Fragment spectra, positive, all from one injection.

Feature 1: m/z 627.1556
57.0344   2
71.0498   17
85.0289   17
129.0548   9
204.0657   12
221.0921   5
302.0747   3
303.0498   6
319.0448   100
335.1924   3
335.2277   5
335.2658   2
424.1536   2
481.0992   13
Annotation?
C27H31O17+; most likely C27H30O17 as [M+H]+. No structure assigned. Likely class: Flavonoids. Estimated probability 0.93. It comes off at 2.0 min.

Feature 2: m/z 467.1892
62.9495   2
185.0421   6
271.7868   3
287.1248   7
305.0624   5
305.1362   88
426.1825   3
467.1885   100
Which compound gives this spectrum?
C21H32NaO10+; most likely C21H32O10 as [M+Na]+. No structure assigned. Estimated probability 0.96. It comes off at 3.3 min.

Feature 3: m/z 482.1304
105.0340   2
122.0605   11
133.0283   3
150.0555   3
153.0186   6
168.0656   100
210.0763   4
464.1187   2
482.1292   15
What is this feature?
Ion formula C21H24NO12+; adduct and structure open. Estimated probability 0.95. It comes off at 3.4 min.

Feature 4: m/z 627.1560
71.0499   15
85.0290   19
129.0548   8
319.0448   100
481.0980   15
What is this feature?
C27H31O17+; most likely C27H30O17 as [M+H]+. No structure assigned. Likely class: Flavonoids. Estimated probability 0.93. It comes off at 3.4 min.

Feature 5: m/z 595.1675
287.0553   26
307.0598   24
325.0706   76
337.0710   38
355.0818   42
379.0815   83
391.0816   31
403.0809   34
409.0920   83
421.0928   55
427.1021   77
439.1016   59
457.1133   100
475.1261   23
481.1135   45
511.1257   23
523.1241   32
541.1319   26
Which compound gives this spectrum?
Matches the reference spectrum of Vicenin 2. Formula C27H30O15, ion [M+H]+, structure O=c1cc(-c2ccc(O)cc2)oc2c(C3OC(CO)C(O)C(O)C3O)c(O)c(C3OC(CO)C(O)C(O)C3O)c(O)c12. Class: Phenylpropanoids and polyketides / Flavonoids. It comes off at 3.8 min.

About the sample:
Species: Cercis canadensis
MS platform: Orbitrap Fusion
Run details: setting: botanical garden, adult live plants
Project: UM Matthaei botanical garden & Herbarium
Keywords: Plant peptides
